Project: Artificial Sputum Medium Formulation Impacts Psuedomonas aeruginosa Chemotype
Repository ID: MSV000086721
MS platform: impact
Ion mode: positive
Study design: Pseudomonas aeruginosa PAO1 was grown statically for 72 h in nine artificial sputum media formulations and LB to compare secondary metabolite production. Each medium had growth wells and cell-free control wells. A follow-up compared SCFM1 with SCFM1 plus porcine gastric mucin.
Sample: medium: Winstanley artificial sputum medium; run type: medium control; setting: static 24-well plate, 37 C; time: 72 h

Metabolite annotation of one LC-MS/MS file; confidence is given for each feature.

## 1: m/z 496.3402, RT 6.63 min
{86.0957, 4} C5H12N+; {104.1066, 24} C5H14NO+; {124.9995, 5} C2H6O4P+; {184.0730, 100} C5H15NO4P+; {185.0760, 5}; {313.2732, 3};
{478.3302, 4} C24H49NO6P+ (loss of H2O); {496.3403, 17} C24H51NO7P+ (precursor)
Call: Level 3: LPC 16:0 | C24H50NO7P | [M+H]+.

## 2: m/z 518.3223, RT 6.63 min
{86.0961, 7} C5H12N+; {104.1067, 32} C5H14NO+; {146.9816, 28} C2H5NaO4P+; {184.0733, 11}; {313.2750, 15}; {314.2764, 4};
{459.2479, 100} C21H41NaO7P+ (loss of C3H9N); {460.2528, 27}; {461.2542, 6}; {518.3220, 21} C24H50NNaO7P+ (precursor)
Call: Level 3: C24H50NO7P | [M+Na]+ | LPC 16:0 or isomer.

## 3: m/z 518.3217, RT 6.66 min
{86.0964, 6} C5H12N+; {104.1067, 39} C5H14NO+; {105.1102, 3}; {146.9816, 21} C2H5NaO4P+; {313.2735, 15} C19H37O3+; {314.2784, 3};
{459.2480, 100} C21H41NaO7P+ (loss of C3H9N); {460.2523, 23}; {461.2536, 5}; {518.3210, 20}
Call: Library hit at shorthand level: LPC 16:0 | C24H50NO7P | [M+Na]+.

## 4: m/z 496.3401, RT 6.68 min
{86.0961, 4} C5H12N+; {104.1067, 24} C5H14NO+; {124.9996, 5} C2H6O4P+; {184.0731, 100} C5H15NO4P+; {185.0760, 5}; {478.3296, 3};
{496.3405, 14} C24H51NO7P+ (precursor)
Call: Level 3: LPC 16:0 | C24H50NO7P | [M+H]+.

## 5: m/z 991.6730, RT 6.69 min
{104.1070, 16} C5H14NO+; {184.0729, 26} C5H15NO4P+; {478.3286, 6}; {496.3399, 100}; {497.3447, 28}; {498.3483, 5};
{991.6722, 19} C48H101N2O14P2+ (precursor)
Call: Ion formula C48H101N2O14P2+; adduct and structure open. Class: Glycerophospholipids.

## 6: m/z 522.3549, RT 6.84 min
{86.0962, 4} C5H12N+; {104.1064, 25} C5H14NO+; {124.9992, 6} C2H6O4P+; {184.0727, 100} C5H15NO4P+; {185.0755, 5}; {504.3446, 4};
{522.3550, 17} C26H53NO7P+ (precursor)
Call: LPC 18:1, C26H52NO7P, [M+H]+; lysophosphatidylcholine by its class-specific fragments.

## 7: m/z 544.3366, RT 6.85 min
{86.0961, 4} C5H12N+; {104.1067, 41} C5H14NO+; {146.9813, 27} C2H5NaO4P+; {184.0751, 4}; {339.2900, 15} C21H39O3+; {485.2630, 100} C23H43NaO7P+ (loss of C3H9N);
{486.2678, 23}; {487.2662, 4}; {544.3365, 18} C26H52NNaO7P+ (precursor)
Call: Level 3: C26H52NO7P | [M+Na]+ | LPC 18:1 or isomer. The chain is known only by its carbons and double bonds.

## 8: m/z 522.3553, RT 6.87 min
{86.0960, 4} C5H12N+; {104.1064, 28} C5H14NO+; {125.0004, 5} C2H6O4P+; {166.0627, 3}; {184.0730, 100} C5H15NO4P+; {185.0763, 7};
{504.3453, 4} C26H51NO6P+ (loss of H2O); {522.3560, 15} C26H53NO7P+ (precursor)
Call: LPC 18:1, C26H52NO7P, [M+H]+; lysophosphatidylcholine by its class-specific fragments.

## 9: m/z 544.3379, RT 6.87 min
{71.0846, 4}; {104.1067, 36} C5H14NO+; {104.9953, 4}; {105.1094, 10}; {124.1257, 4}; {140.0660, 5};
{146.9813, 36} C2H5NaO4P+; {159.1162, 4}; {184.0749, 11} C12H10NO+; {339.2908, 25}; {441.2316, 6}; {485.2637, 100} C23H43NaO7P+ (loss of C3H9N);
{486.2688, 26}; {544.3381, 13} C26H52NNaO7P+ (precursor)
Call: C26H52NNaO7P+; most likely C26H52NO7P as [M+Na]+. No structure assigned. Class: Glycerophospholipids.

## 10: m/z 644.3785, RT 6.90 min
{184.0734, 4} C5H15NO4P+; {188.0916, 4} C8H14NO4+; {206.0991, 3}; {220.0374, 11}; {304.0816, 4} C15H14NO6+; {341.3063, 100};
{342.3084, 29}; {608.3562, 5} C29H55NO10P+ (loss of 2 H2O)
Call: C29H59NO12P+; most likely C29H58NO12P as [M+H]+. No structure assigned.
Candidates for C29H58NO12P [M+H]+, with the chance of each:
  CCCCCCCCCCCCCCCCCC(=O)OCC(O)COP(=O)(O)OCCNCC1(O)OCC(O)C(O)C1O, p=11%
  CCCCCCCCCCCCCCCCCC(=O)OC(CO)COP(=O)(O)OCCNCC1(O)OCC(O)C(O)C1O, p=4%
  other, p=85%

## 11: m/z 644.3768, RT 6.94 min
{140.0694, 5} C7H10NO2+; {184.0730, 15} C5H15NO4P+; {188.0918, 8} C8H14NO4+; {220.0343, 8}; {286.0721, 5} C15H12NO5+; {304.0800, 8};
{341.3048, 100} C21H41O3+; {342.3086, 41}; {421.2347, 6} C20H38O7P+; {503.3414, 4}; {560.3371, 6} C28H51NO8P+ (loss of CH8O4); {561.3391, 4};
{572.3325, 4} C29H51NO8P+ (loss of H8O4); {608.3564, 10} C29H55NO10P+ (loss of 2 H2O)
Call: C29H59NO12P+; most likely C29H58NO12P as [M+H]+. No structure assigned.
Candidates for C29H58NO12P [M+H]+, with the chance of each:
  CCCCCCCCCCCCCCCCCC(=O)OCC(O)COP(=O)(O)OCCNCC1(O)OCC(O)C(O)C1O, p=10%
  CCCCCCCCCCCCCCCCCC(=O)OC(CO)COP(=O)(O)OCCNCC1(O)OCC(O)C(O)C1O, p=4%
  other, p=86%

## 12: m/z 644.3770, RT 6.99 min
{106.0654, 6} C7H8N+; {122.0600, 12} C7H8NO+; {140.0706, 10} C7H10NO2+; {152.0705, 22} C8H10NO2+; {188.0914, 42} C8H14NO4+; {206.1022, 11} C8H16NO5+;
{220.0376, 11}; {294.0735, 7}; {341.3050, 100} C21H41O3+; {342.3084, 24}; {542.3242, 15} C28H49NO7P+; {560.3362, 43} C28H51NO8P+ (loss of CH8O4);
{561.3395, 16}; {608.3569, 11} C29H55NO10P+ (loss of 2 H2O)
Call: C29H59NO12P+; most likely C29H58NO12P as [M+H]+. No structure assigned.
Candidates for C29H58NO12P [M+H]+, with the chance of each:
  CCCCCCCCCCCCCCCCCC(=O)OCC(O)COP(=O)(O)OCCNCC1(O)OCC(O)C(O)C1O, p=32%
  CCCCCCCCCCCCCCCCCC(=O)OC(CO)COP(=O)(O)OCCNCC1(O)OCC(O)C(O)C1O, p=17%
  other, p=51%

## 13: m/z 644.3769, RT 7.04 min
{122.0596, 11} C7H8NO+; {140.0701, 9} C7H10NO2+; {152.0701, 19} C8H10NO2+; {170.0811, 6} C8H12NO3+; {188.0913, 40} C8H14NO4+; {206.1014, 9} C8H16NO5+;
{220.0364, 7} C7H11NO5P+; {294.0726, 7} C10H17NO7P+; {341.3047, 100} C21H41O3+; {342.3079, 21}; {542.3248, 12} C28H49NO7P+; {560.3339, 44} C28H51NO8P+ (loss of CH8O4);
{561.3375, 12}; {608.3538, 7} C29H55NO10P+ (loss of 2 H2O)
Call: C29H59NO12P+; most likely C29H58NO12P as [M+H]+. No structure assigned.
Candidates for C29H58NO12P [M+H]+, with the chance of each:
  CCCCCCCCCCCCCCCCCC(=O)OCC(O)COP(=O)(O)OCCNCC1(O)OCC(O)C(O)C1O, p=32%
  CCCCCCCCCCCCCCCCCC(=O)OC(CO)COP(=O)(O)OCCNCC1(O)OCC(O)C(O)C1O, p=17%
  other, p=51%

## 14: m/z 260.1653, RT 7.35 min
{98.9759, 17}; {140.0742, 5}; {143.0792, 3}; {152.0841, 4}; {174.0617, 3}; {175.0623, 54} C10H9NO2+•;
{176.0712, 7} C10H10NO2+ (loss of C6H12); {177.0049, 4}; {186.0957, 3}; {188.0698, 15} C11H10NO2+ (loss of C5H12); {254.8943, 4}; {260.1637, 100} C16H22NO2+ (precursor)
Call: C16H22NO2+; most likely C16H21NO2 as [M+H]+. No structure assigned. Class: Quinolines and derivatives.
Candidates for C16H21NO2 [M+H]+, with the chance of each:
  2-heptyl-3-hydroxy-4(1H)-Quinolone, CCCCCCCc1nc2ccccc2c(O)c1O, p=42%
  2-heptan-2-yl-3-hydroxy-1H-quinolin-4-one, CCCCCC(C)c1[nH]c2ccccc2c(=O)c1O, p=4%
  other, p=54%

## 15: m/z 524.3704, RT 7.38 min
{86.0960, 4}; {104.1064, 25} C5H14NO+; {124.9994, 5} C2H6O4P+; {184.0728, 100} C5H15NO4P+; {185.0758, 5}; {506.3594, 4};
{524.3702, 21} C26H55NO7P+ (precursor)
Call: [M+H]+ of LPC 18:0, C26H54NO7P (rule-based lipid annotation).

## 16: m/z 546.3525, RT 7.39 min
{104.1068, 32} C5H14NO+; {146.9814, 17} C2H5NaO4P+; {341.3047, 12} C21H41O3+; {487.2793, 100} C23H45NaO7P+ (loss of C3H9N); {488.2829, 23}; {489.2846, 4};
{546.3536, 17} C26H54NNaO7P+ (precursor)
Call: LPC 18:0, C26H54NO7P, [M+Na]+ (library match).

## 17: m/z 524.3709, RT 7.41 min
{86.0959, 5} C5H12N+; {104.1066, 26} C5H14NO+; {124.9994, 4} C2H6O4P+; {184.0729, 100} C5H15NO4P+; {185.0760, 6}; {506.3601, 4};
{524.3707, 19} C26H55NO7P+ (precursor)
Call: Level 3: LPC 18:0 | C26H54NO7P | [M+H]+.

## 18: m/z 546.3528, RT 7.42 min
{86.0964, 5} C5H12N+; {104.1066, 39} C5H14NO+; {146.9811, 18} C2H5NaO4P+; {184.0730, 4}; {341.3061, 12} C21H41O3+; {487.2801, 100} C23H45NaO7P+ (loss of C3H9N);
{488.2826, 23}; {546.3519, 18} C26H54NNaO7P+ (precursor)
Call: Lipid LPC 18:0 (C26H54NO7P, [M+Na]+), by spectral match.

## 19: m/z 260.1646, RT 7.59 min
{93.0578, 3} C6H7N+•; {146.0606, 2} C9H8NO+; {147.0658, 5}; {162.0590, 3}; {175.0630, 19} C10H9NO2+•; {188.0707, 3} C11H10NO2+ (loss of C5H12);
{225.0745, 3}; {260.1646, 100} C16H22NO2+ (precursor)
Call: C16H22NO2+; most likely C16H21NO2 as [M+H]+. No structure assigned.
Candidates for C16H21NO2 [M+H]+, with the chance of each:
  2-heptyl-3-hydroxy-4(1H)-Quinolone, CCCCCCCc1nc2ccccc2c(O)c1O, p=19%
  other, p=81%

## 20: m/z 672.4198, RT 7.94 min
{86.0952, 12} C5H12N+; {109.0999, 10} C8H13+; {146.9812, 36} C2H5NaO4P+; {155.1048, 5} C7H16NaO2+; {184.0729, 31}; {357.0993, 6};
{467.3716, 15}; {468.3782, 5}; {478.3262, 4}; {489.3539, 100}; {490.3606, 36} C24H54NNaO5P+; {613.3478, 99} C30H55NaO9P+ (loss of C3H9N);
{614.3496, 23}; {672.4218, 51} C33H64NNaO9P+ (precursor)
Call: Lipid PC 25:1;O (C33H64NO9P, [M+Na]+); chains and positions are not fixed.
